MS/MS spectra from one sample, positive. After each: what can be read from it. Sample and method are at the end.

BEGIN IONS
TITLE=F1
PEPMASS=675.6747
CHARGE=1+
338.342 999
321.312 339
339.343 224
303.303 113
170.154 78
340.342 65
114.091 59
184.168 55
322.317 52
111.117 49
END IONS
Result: The ion is C44H87N2O2+. Confidence 0.99. RT 9.7 min.
Annotated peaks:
  338.342 C22H44NO+
  303.303 C22H39+
  184.168 C11H22NO+
  170.154 C10H20NO+
  114.091 C6H12NO+
  111.117 C8H15+

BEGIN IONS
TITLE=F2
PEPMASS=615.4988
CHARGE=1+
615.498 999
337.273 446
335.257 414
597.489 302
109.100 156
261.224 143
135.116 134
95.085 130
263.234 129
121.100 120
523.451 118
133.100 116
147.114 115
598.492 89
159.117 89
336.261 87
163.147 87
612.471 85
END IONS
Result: Ion formula probably C39H67O5+. RT 9.9 min.
Annotated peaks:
  615.498 C39H67O5+ precursor
  597.489 C39H65O4+ (loss of H2O)
  523.451 C36H59O2+ (loss of C3H8O3)
  337.273 C21H37O3+
  335.257 C21H35O3+
  263.234 C18H31O+
  163.147 C12H19+
  135.116 C10H15+
  133.100 C10H13+
  121.100 C9H13+
  109.100 C8H13+
  95.085 C7H11+

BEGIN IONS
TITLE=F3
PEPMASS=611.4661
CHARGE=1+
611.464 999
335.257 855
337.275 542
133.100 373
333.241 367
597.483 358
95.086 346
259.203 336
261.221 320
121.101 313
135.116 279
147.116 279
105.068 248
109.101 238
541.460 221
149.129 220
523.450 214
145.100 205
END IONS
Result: The ion is C39H63O5+. Confidence 0.99. RT 9.9 min.
Annotated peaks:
  611.464 C39H63O5+ precursor
  541.460 C36H61O3+ (loss of C3H2O2)
  523.450 C36H59O2+ (loss of C3H4O3)
  335.257 C21H35O3+
  333.241 C21H33O3+
  261.221 C18H29O+
  259.203 C18H27O+
  147.116 C11H15+
  145.100 C11H13+
  135.116 C10H15+
  133.100 C10H13+
  121.101 C9H13+
  109.101 C8H13+
  95.086 C7H11+

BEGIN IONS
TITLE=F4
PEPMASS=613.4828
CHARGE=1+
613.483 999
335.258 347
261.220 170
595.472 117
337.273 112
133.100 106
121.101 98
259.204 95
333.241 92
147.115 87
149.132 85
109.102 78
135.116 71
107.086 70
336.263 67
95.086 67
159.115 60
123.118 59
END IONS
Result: Ion C39H65O5+, likely [M+H]+ of C39H64O5; structure open. Class: Glycerolipids. Confidence 0.94. RT 10.1 min.
Annotated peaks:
  613.483 C39H65O5+ precursor
  595.472 C39H63O4+ (loss of H2O)
  337.273 C21H37O3+
  335.258 C21H35O3+
  333.241 C21H33O3+
  261.220 C18H29O+
  259.204 C18H27O+
  159.115 C12H15+
  149.132 C11H17+
  147.115 C11H15+
  135.116 C10H15+
  133.100 C10H13+
  121.101 C9H13+
  109.102 C8H13+
  107.086 C8H11+
  95.086 C7H11+

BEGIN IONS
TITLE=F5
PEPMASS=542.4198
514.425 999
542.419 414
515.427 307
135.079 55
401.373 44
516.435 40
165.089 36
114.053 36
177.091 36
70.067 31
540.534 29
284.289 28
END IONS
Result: No annotation. RT 10.4 min.

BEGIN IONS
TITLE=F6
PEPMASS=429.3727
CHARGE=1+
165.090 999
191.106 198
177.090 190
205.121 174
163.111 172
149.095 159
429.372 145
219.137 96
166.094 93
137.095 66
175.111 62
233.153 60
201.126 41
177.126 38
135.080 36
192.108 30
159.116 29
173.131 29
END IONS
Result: Ion C29H49O2+, likely [M+H]+ of C29H48O2; structure open. Class: Prenol lipids. Confidence 0.73. RT 10.5 min.
Annotated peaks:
  429.372 C29H49O2+ precursor
  233.153 C15H21O2+
  219.137 C14H19O2+
  205.121 C13H17O2+
  201.126 C14H17O+
  191.106 C12H15O2+
  177.090 C11H13O2+
  175.111 C12H15O+
  165.090 C10H13O2+
  163.111 C11H15O+
  149.095 C10H13O+
  137.095 C9H13O+
Chance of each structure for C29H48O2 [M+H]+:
  C=C(C)CCCC(C)CCCC(C)CCCC1(C)CCc2c(C)c(O)c(C)c(C)c2O1 (0.30)
  C=C(C)C(CCC(C)CCCC(C)C)CCC1(C)CCc2c(C)c(O)c(C)c(C)c2O1 (0.03)
  not listed (0.67)

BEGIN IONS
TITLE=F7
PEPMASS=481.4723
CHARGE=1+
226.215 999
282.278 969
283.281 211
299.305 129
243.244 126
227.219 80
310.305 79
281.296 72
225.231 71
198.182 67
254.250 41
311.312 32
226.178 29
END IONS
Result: Ion C30H61N2O2+, likely [M+H]+ of C30H60N2O2; structure open. Confidence 0.97. RT 10.5 min.
Annotated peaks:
  299.305 C18H39N2O+
  282.278 C18H36NO+
  226.215 C14H28NO+
  225.231 C14H29N2+
Chance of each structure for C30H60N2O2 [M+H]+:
  CCCCCCCCCCCCCCCC(=O)NCCNC(=O)CCCCCCCCCCC (in silico) (0.18)
  not listed (0.82)

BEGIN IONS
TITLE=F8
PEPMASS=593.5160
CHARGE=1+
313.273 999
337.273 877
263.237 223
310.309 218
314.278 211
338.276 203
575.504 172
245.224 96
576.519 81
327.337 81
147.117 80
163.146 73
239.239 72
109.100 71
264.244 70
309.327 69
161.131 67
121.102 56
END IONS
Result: Ion C37H69O5+, likely [M+H]+ of C37H68O5; structure open. Class: Glycerolipids. Confidence 0.97. RT 10.6 min.
Annotated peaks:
  575.504 C37H67O4+ (loss of H2O)
  337.273 C21H37O3+
  313.273 C19H37O3+
  263.237 C18H31O+
  245.224 C18H29+
  161.131 C12H17+
  121.102 C9H13+
  109.100 C8H13+

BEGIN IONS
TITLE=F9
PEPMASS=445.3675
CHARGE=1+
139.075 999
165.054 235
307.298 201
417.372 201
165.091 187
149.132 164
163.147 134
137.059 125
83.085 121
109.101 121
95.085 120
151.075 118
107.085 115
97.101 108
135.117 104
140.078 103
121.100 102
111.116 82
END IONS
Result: The ion is C29H49O3+. Confidence 0.98. RT 10.6 min.
Annotated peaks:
  417.372 C28H49O2+ (loss of CO)
  307.298 C21H39O+
  165.091 C10H13O2+
  165.054 C9H9O3+
  163.147 C12H19+
  151.075 C9H11O2+
  149.132 C11H17+
  139.075 C8H11O2+
  137.059 C8H9O2+
  135.117 C10H15+
  121.100 C9H13+
  111.116 C8H15+
  109.101 C8H13+
  107.085 C8H11+
  97.101 C7H13+
  95.085 C7H11+
  83.085 C6H11+

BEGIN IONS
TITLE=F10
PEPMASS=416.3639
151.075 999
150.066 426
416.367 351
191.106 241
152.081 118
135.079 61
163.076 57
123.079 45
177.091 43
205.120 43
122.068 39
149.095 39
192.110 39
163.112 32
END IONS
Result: Unassigned. RT 10.8 min.

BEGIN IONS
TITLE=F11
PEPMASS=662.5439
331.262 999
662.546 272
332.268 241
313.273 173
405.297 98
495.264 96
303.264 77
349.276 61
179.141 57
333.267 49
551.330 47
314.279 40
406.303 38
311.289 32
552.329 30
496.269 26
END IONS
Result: No annotation. RT 11.1 min.

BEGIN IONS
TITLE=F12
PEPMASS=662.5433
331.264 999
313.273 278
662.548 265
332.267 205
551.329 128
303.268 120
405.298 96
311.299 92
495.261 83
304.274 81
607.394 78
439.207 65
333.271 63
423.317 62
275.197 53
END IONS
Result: Unassigned. RT 11.2 min.

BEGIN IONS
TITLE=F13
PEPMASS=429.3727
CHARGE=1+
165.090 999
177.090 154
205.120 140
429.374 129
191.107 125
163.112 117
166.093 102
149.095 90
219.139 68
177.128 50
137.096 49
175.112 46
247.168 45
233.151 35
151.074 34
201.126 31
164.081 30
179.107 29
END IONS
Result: The ion is C29H49O2+. Confidence 0.99. RT 11.2 min.
Annotated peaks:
  429.374 C29H49O2+ precursor
  247.168 C16H23O2+
  191.107 C12H15O2+
  177.090 C11H13O2+
  175.112 C12H15O+
  165.090 C10H13O2+
  163.112 C11H15O+
  149.095 C10H13O+
  137.096 C9H13O+
Chance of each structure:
  Cc1c(C)c2c(c(C)c1O)C=CC(C)(CCCC(C)CCCC(C)CCCC(C)C)O2 as [M+H]+ (0.12)
  Tocopherylquinone, CC1=C(C)C(=O)C(CCC(C)(O)CCCC(C)CCCC(C)CCCC(C)C)=C(C)C1=O as [M+H-H2O]+ (0.09)
  Cc1c(C)c2c(c(C)c1O)CCC(C)(CCCC(C)CCCC(C)CCCC(C)(C)O)O2 as [M+H-H2O]+ (0.04)
  13-hydroxy-alpha-tocopherol, Cc1c(C)c2c(c(C)c1O)CCC(C)(CCCC(C)CCCC(C)CCCC(C)CO)O2 as [M+H-H2O]+ (0.03)
  not listed (0.72)

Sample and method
Source given for the study: food metagenome
Acquired on: maXis
Extract: ethanol-water (19:1)
Method: C18 reverse phase UHPLC, maXis Impact HD, ESI positive, LC-MS/MS
Food source: plant
Material: fresh laurel
Study: GFOP - Food - Italy - Italy plate1
Repository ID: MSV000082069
